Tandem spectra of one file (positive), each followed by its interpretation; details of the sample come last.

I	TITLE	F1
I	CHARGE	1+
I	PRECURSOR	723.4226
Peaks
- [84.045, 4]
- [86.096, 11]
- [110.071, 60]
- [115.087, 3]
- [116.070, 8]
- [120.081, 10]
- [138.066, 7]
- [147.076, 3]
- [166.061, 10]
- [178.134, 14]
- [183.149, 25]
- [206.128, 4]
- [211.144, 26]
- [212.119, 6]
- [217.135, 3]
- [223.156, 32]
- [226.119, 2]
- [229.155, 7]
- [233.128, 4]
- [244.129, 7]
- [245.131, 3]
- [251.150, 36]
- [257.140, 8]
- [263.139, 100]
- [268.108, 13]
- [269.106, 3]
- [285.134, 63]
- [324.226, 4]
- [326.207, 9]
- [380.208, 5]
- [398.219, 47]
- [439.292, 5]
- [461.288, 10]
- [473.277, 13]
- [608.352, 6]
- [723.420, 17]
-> C37H55N8O7+; most likely C37H54N8O7 as [M+H]+. No structure assigned. RT = 179 s.
Peak formulas, by exact mass: 723.420: C37H55N8O7+ precursor; 326.207: C16H28N3O4+; 268.108: C15H14N3O2+; 263.139: C14H19N2O3+; 257.140: C14H17N4O+; 251.150: C12H19N4O2+; 244.129: C10H18N3O4+; 229.155: C11H21N2O3+; 223.156: C11H19N4O+; 212.119: C13H14N3+; 211.144: C11H19N2O2+; 183.149: C10H19N2O+; 178.134: C10H16N3+; 166.061: C7H8N3O2+; 138.066: C6H8N3O+; 120.081: C8H10N+; 116.070: C5H10NO2+; 110.071: C5H8N3+; 86.096: C5H12N+

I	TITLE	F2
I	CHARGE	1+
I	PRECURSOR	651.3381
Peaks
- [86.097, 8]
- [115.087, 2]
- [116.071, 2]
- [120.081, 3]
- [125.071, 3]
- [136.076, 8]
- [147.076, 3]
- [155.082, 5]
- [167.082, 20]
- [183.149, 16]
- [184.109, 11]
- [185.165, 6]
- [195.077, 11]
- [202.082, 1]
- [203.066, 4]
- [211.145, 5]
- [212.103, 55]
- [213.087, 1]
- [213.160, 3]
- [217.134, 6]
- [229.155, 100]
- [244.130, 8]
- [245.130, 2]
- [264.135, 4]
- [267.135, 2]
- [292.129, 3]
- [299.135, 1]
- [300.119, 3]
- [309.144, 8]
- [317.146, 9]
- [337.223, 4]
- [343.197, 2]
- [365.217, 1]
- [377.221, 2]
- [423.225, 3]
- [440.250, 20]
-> C30H47N6O10+; most likely C30H46N6O10 as [M+H]+. No structure assigned. RT = 182 s.
Peak formulas, by exact mass: 309.144: C15H21N2O5+; 244.130: C10H18N3O4+; 229.155: C11H21N2O3+; 217.134: C13H17N2O+; 212.103: C9H14N3O3+; 211.145: C11H19N2O2+; 195.077: C9H11N2O3+; 185.165: C10H21N2O+; 184.109: C8H14N3O2+; 183.149: C10H19N2O+; 167.082: C8H11N2O2+; 155.082: C7H11N2O2+; 136.076: C8H10NO+; 86.097: C5H12N+

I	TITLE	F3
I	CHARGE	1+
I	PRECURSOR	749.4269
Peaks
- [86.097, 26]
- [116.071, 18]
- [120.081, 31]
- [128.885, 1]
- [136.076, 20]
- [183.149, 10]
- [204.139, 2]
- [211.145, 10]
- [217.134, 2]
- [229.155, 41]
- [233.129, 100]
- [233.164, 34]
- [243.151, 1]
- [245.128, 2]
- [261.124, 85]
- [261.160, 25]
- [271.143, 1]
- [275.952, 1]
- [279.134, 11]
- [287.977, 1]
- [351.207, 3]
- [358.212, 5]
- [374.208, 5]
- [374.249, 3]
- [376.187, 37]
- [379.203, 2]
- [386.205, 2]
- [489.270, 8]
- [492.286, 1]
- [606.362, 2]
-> C40H57N6O8+; most likely C40H56N6O8 as [M+H]+. No structure assigned. RT = 193 s.
Peak formulas, by exact mass: 489.270: C25H37N4O6+; 376.187: C19H26N3O5+; 374.208: C20H28N3O4+; 358.212: C20H28N3O3+; 279.134: C14H19N2O4+; 261.160: C15H21N2O2+; 261.124: C14H17N2O3+; 233.164: C14H21N2O+; 233.129: C13H17N2O2+; 229.155: C11H21N2O3+; 211.145: C11H19N2O2+; 183.149: C10H19N2O+; 136.076: C8H10NO+; 120.081: C8H10N+; 116.071: C5H10NO2+; 86.097: C5H12N+

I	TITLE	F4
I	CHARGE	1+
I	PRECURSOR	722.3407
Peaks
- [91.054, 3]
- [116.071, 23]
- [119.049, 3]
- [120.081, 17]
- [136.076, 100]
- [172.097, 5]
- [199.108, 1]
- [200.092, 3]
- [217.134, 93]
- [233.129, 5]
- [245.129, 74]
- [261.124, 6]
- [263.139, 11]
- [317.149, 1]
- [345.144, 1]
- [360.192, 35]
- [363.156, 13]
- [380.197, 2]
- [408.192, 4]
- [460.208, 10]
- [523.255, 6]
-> C37H48N5O10+; most likely C37H47N5O10 as [M+H]+. No structure assigned. RT = 194 s.
Peak formulas, by exact mass: 460.208: C23H30N3O7+; 408.192: C23H26N3O4+; 363.156: C18H23N2O6+; 360.192: C19H26N3O4+; 263.139: C14H19N2O3+; 261.124: C14H17N2O3+; 245.129: C14H17N2O2+; 233.129: C13H17N2O2+; 217.134: C13H17N2O+; 172.097: C8H14NO3+; 136.076: C8H10NO+; 120.081: C8H10N+; 116.071: C5H10NO2+

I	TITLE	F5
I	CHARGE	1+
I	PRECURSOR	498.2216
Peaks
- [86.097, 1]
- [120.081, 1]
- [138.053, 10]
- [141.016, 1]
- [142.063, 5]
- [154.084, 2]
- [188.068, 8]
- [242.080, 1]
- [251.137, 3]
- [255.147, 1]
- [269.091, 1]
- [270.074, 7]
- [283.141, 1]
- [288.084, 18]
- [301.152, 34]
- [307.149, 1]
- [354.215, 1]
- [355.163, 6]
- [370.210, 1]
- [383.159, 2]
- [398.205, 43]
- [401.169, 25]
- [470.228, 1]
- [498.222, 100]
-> C24H33N3NaO7+; most likely C24H33N3O7 as [M+Na]+. No structure assigned. RT = 195 s.
Structure candidates for C24H33N3O7 [M+Na]+, most likely first: CCC(C)C(NC(=O)C(Cc1ccccc1)NC(=O)CCC(=O)O)C(=O)N1CCCC1C(=O)O (in silico): 9%; CC(C)CC(NC(=O)C(Cc1ccccc1)NC(=O)CCC(=O)O)C(=O)N1CCCC1C(=O)O (in silico): 8%; none of these: 83%
Peak formulas, by exact mass: 498.222: C24H33N3NaO7+ precursor; 401.169: C19H26N2NaO6+ loss of C5H7NO; 398.205: C20H29N3NaO4+; 355.163: C18H24N2NaO4+; 301.152: C15H22N2NaO3+; 288.084: C13H15NNaO5+; 270.074: C13H13NNaO4+; 251.137: C11H20N2NaO3+; 188.068: C9H11NNaO2+; 154.084: C6H13NNaO2+; 142.063: C8H9NNa+; 138.053: C5H9NNaO2+

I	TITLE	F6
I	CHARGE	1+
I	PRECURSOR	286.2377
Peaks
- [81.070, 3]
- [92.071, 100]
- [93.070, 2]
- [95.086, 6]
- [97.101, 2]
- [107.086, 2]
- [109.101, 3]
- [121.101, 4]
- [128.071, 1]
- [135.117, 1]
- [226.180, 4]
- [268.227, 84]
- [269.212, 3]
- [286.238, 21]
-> C16H32NO3+; most likely C16H31NO3 as [M+H]+. No structure assigned. RT = 196 s.
Peak formulas, by exact mass: 286.238: C16H32NO3+ precursor; 268.227: C16H30NO2+ loss of H2O; 226.180: C13H24NO2+ loss of C3H8O; 95.086: C7H11+; 92.071: C3H10NO2+

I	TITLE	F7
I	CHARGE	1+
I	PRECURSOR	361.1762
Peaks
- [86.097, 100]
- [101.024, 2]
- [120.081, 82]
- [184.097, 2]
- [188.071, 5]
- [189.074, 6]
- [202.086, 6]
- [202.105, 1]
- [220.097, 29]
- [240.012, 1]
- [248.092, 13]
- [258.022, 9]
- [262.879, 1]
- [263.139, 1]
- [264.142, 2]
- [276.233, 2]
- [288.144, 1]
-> Composition C19H25N2O5+; not identified further. RT = 196 s.
Peak formulas, by exact mass: 248.092: C13H14NO4+; 220.097: C12H14NO3+; 202.086: C12H12NO2+; 188.071: C11H10NO2+; 120.081: C8H10N+; 86.097: C5H12N+

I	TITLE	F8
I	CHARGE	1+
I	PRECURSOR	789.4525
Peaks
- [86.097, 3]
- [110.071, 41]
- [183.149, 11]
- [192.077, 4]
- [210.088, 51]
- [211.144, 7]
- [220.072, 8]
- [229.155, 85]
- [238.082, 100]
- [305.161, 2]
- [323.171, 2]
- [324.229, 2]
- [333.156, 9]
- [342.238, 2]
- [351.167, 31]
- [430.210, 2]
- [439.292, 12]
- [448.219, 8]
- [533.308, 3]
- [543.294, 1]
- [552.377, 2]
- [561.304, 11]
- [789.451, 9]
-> C38H61N8O10+; most likely C38H60N8O10 as [M+H]+. No structure assigned. RT = 197 s.
Peak formulas, by exact mass: 789.451: C38H61N8O10+ precursor; 238.082: C10H12N3O4+; 229.155: C11H21N2O3+; 220.072: C10H10N3O3+; 211.144: C11H19N2O2+; 210.088: C9H12N3O3+; 192.077: C9H10N3O2+; 183.149: C10H19N2O+; 110.071: C5H8N3+

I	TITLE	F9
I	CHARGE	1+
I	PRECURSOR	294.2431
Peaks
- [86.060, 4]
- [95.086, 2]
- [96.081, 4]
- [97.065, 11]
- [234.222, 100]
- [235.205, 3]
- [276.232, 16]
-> Composition C18H32NO2+; not identified further. RT = 198 s.
Peak formulas, by exact mass: 276.232: C18H30NO+ loss of H2O; 234.222: C16H28N+ loss of C2H4O2; 97.065: C6H9O+

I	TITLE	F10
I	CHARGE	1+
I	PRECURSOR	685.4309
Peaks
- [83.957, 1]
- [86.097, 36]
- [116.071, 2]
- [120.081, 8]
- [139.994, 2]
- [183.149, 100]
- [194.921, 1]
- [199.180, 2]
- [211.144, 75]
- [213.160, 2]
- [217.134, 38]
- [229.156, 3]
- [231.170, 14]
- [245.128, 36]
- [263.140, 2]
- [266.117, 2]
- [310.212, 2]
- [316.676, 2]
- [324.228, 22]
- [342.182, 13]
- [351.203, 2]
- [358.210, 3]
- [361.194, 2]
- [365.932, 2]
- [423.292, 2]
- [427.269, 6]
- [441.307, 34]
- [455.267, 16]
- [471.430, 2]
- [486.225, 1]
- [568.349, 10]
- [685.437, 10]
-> C36H57N6O7+; most likely C36H56N6O7 as [M+H]+. No structure assigned. Likely class: Polypeptides. RT = 199 s.
Structure candidates for C36H56N6O7 [M+H]+, most likely first: CCC(C)C(NC(=O)C(NC(=O)C1CCCN1C(=O)C(Cc1ccccc1)NC(=O)C1CCCN1)C(C)CC)C(=O)NC(C(=O)O)C(C)C: 30%; none of these: 70%
Peak formulas, by exact mass: 568.349: C31H46N5O5+; 441.307: C22H41N4O5+; 342.182: C19H24N3O3+; 324.228: C17H30N3O3+; 245.128: C14H17N2O2+; 231.170: C11H23N2O3+; 217.134: C13H17N2O+; 211.144: C11H19N2O2+; 183.149: C10H19N2O+; 120.081: C8H10N+; 86.097: C5H12N+

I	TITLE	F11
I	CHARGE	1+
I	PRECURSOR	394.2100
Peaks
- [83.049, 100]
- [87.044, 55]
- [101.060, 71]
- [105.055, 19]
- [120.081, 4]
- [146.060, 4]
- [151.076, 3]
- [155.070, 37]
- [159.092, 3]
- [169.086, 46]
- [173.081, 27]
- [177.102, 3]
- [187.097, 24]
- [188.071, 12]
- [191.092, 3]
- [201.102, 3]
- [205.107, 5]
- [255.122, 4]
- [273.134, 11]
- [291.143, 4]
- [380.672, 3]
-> C17H32NO9+; most likely C17H28O9 as [M+NH4]+. No structure assigned. RT = 208 s.
Structure candidates for C17H28O9 [M+NH4]+, most likely first: CCC(O)CC(=O)OC(C)CC(=O)OC(C)CC(=O)OC(C)CC(=O)O (in silico): 9%; COC(=O)CC(C)OC(=O)CC(C)OC(=O)CC(C)OC(=O)CC(C)O (in silico): 3%; none of these: 88%
Peak formulas, by exact mass: 291.143: C13H23O7+; 273.134: C13H21O6+; 205.107: C9H17O5+; 188.071: C11H10NO2+; 187.097: C9H15O4+; 173.081: C8H13O4+; 169.086: C9H13O3+; 155.070: C8H11O3+; 105.055: C4H9O3+; 101.060: C5H9O2+; 87.044: C4H7O2+; 83.049: C5H7O+

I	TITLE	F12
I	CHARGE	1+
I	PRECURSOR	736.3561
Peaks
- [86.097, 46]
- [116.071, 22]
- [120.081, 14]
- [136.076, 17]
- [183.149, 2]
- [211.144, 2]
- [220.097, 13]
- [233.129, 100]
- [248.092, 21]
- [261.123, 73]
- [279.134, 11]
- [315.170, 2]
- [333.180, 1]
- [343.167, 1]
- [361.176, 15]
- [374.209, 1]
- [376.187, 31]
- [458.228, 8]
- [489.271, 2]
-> C38H50N5O10+; most likely C38H49N5O10 as [M+H]+. No structure assigned. Likely class: Carboxylic acids and derivatives. RT = 208 s.
Peak formulas, by exact mass: 458.228: C24H32N3O6+; 376.187: C19H26N3O5+; 361.176: C19H25N2O5+; 279.134: C14H19N2O4+; 261.123: C14H17N2O3+; 248.092: C13H14NO4+; 233.129: C13H17N2O2+; 220.097: C12H14NO3+; 136.076: C8H10NO+; 120.081: C8H10N+; 116.071: C5H10NO2+; 86.097: C5H12N+

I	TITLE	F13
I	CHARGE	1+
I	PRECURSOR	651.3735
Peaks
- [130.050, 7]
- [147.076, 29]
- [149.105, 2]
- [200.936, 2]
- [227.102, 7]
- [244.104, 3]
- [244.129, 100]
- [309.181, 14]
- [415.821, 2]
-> Composition C31H51N6O9+; not identified further. RT = 213 s.
Peak formulas, by exact mass: 309.181: C16H25N2O4+; 244.129: C10H18N3O4+; 227.102: C10H15N2O4+; 147.076: C5H11N2O3+; 130.050: C5H8NO3+

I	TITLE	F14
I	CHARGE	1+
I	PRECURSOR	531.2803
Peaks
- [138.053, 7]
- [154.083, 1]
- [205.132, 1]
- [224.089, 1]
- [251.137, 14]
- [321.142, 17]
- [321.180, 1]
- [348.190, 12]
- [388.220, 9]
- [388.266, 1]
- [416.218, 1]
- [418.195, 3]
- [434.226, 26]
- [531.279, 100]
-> C25H40N4NaO7+; most likely C25H40N4O7 as [M+Na]+. No structure assigned. RT = 218 s.
Peak formulas, by exact mass: 531.279: C25H40N4NaO7+ precursor; 434.226: C20H33N3NaO6+ loss of C5H7NO; 418.195: C19H29N3NaO6+; 388.220: C19H31N3NaO4+; 348.190: C16H27N3NaO4+; 251.137: C11H20N2NaO3+; 138.053: C5H9NNaO2+

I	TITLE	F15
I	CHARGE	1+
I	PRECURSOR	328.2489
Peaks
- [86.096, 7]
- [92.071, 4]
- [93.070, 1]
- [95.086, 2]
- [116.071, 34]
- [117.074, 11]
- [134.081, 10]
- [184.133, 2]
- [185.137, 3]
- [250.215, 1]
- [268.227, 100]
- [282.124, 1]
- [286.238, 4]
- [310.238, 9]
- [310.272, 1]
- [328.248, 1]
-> Best ion formula, uncertain: C18H34NO4+. RT = 220 s.
Peak formulas, by exact mass: 328.248: C18H34NO4+ precursor; 310.238: C18H32NO3+ loss of H2O; 268.227: C16H30NO2+ loss of C2H4O2; 134.081: C5H12NO3+; 116.071: C5H10NO2+; 92.071: C3H10NO2+; 86.096: C5H12N+

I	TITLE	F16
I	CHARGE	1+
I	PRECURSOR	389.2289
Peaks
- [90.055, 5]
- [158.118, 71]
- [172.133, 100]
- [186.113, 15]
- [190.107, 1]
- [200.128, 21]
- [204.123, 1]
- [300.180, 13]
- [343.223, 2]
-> Best ion formula, uncertain: C18H33N2O7+. RT = 224 s.
Peak formulas, by exact mass: 300.180: C15H26NO5+ loss of C3H7NO2; 200.128: C10H18NO3+; 186.113: C9H16NO3+; 172.133: C9H18NO2+; 158.118: C8H16NO2+; 90.055: C3H8NO2+

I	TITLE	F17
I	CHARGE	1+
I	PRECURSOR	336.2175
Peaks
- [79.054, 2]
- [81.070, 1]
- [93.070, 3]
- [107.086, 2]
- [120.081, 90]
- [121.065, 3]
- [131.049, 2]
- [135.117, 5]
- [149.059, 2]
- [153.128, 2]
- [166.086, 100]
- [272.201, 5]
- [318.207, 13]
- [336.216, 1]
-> C19H30NO4+; most likely C19H29NO4 as [M+H]+. No structure assigned. Likely class: Carboxylic acids and derivatives. RT = 226 s.
Structure candidates for C19H29NO4 [M+H]+, most likely first: CC(O)CCCCCCCC(=O)NC(Cc1ccccc1)C(=O)O (in silico): 9%; 3-hydroxydecanoyl phenylalanine, CCCCCCCC(O)CC(=O)NC(Cc1ccccc1)C(=O)O (in silico): 4%; none of these: 87%
Peak formulas, by exact mass: 336.216: C19H30NO4+ precursor; 318.207: C19H28NO3+ loss of H2O; 272.201: C18H26NO+ loss of CH2O2 + H2O; 166.086: C9H12NO2+; 135.117: C10H15+; 120.081: C8H10N+

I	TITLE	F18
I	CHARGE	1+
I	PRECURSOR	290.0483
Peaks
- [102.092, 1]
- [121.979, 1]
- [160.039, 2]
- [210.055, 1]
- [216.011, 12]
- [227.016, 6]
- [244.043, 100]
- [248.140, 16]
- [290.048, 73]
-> C14H12NO4S+; most likely C14H11NO4S as [M+H]+. No structure assigned. RT = 226 s.
Peak formulas, by exact mass: 290.048: C14H12NO4S+ precursor; 244.043: C13H10NO2S+ loss of CH2O2; 227.016: C13H7O2S+ loss of CH5NO2; 216.011: C11H6NO2S+ loss of C3H6O2

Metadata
Source: Bacillus cereus
MS platform: Q Exactive
Preparation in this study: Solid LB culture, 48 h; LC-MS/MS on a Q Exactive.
Study design: Bacillus cereus AH187 wild type and mutant strains were grown on solid LB medium for 48 h. The design compares mutants with the wild type by untargeted mass spectrometry.
This injection: medium: LB agar; genotype: wild type; time: 48 h; strain: AH187
Dataset: Baccereus
